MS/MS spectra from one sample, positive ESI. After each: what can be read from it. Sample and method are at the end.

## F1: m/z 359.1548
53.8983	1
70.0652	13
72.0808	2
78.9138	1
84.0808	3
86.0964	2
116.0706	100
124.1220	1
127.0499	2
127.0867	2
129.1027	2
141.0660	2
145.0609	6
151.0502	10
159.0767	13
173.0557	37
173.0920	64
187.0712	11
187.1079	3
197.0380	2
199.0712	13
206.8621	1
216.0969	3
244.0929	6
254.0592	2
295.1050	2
Main product ions: 173.0920 C7H13N2O3+, 173.0557 C6H9N2O4+, 116.0706 C5H10NO2+. C14H23N4O7+; most likely C14H22N4O7 as [M+H]+. No structure assigned. Elutes at 2.0 min.
Candidates for C14H22N4O7 [M+H]+, with the chance of each: 0.07 CC(NC(=O)C(N)CC(=O)O)C(=O)NCC(=O)N1CCCC1C(=O)O (in silico); 0.06 CC(N)C(=O)NC(CC(=O)O)C(=O)NCC(=O)N1CCCC1C(=O)O (in silico); 0.87 not listed

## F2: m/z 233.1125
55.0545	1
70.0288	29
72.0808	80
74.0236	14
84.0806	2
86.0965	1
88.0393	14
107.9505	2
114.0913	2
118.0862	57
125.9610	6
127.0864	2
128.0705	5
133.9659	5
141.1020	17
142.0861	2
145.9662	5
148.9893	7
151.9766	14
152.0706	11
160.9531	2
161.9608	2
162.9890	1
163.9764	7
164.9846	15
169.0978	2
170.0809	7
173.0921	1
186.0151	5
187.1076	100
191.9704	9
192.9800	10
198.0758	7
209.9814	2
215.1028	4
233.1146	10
Peaks explained: 187.1076 C8H15N2O3+, 141.1020 C7H13N2O+, 118.0862 C5H12NO2+, 74.0236 C2H4NO2+, 72.0808 C4H10N+, 70.0288 C3H4NO+. Composition C9H17N2O5+; not identified further. Elutes at 2.0 min.

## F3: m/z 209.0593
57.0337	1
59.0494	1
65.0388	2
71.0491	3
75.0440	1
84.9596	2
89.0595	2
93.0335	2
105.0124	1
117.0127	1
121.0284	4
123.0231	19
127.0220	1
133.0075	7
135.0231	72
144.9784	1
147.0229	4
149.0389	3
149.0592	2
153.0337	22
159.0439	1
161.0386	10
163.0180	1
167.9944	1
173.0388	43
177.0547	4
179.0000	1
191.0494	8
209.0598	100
Level 4: C14H9O2+. Elutes at 2.0 min.

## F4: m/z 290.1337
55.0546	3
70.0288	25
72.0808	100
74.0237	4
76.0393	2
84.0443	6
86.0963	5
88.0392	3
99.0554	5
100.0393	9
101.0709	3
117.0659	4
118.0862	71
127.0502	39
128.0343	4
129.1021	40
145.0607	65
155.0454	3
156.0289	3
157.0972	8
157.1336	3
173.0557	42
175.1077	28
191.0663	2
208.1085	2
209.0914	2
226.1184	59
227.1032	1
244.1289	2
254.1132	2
Main product ions: 226.1184 C10H16N3O3+, 173.0557 C6H9N2O4+, 145.0607 C5H9N2O3+, 129.1021 C6H13N2O+, 118.0862 C5H12NO2+, 72.0808 C4H10N+. C11H20N3O6+; most likely C11H19N3O6 as [M+H]+. No structure assigned. Elutes at 2.0 min.
Candidates for C11H19N3O6 [M+H]+, with the chance of each: 0.14 Asp-Gly-Val, CC(C)C(NC(=O)CNC(=O)C(N)CC(=O)O)C(=O)O; 0.04 CC(C)C(NC(=O)CNC(=O)CC(N)C(=O)O)C(=O)O (in silico); 0.82 not listed

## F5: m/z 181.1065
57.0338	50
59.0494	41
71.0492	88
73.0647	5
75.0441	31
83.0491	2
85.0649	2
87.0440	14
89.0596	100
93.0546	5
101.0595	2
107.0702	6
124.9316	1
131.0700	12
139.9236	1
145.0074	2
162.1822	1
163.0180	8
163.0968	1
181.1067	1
Peaks explained: 89.0596 C4H9O2+, 87.0440 C4H7O2+, 75.0441 C3H7O2+, 71.0492 C4H7O+, 59.0494 C3H7O+, 57.0338 C3H5O+. Composition C7H17O5+; not identified further. Elutes at 1.9 min.

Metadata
Organism: Ursus arctos
Instrument: Q Exactive
Study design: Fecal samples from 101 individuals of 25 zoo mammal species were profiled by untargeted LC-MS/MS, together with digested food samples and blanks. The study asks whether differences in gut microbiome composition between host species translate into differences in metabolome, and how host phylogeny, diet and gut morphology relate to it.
Method: LC-MS/MS, Q Exactive, DDA
Extract: 50% methanol
Material: feces
Dataset: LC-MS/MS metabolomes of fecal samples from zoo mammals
Tags: Feces
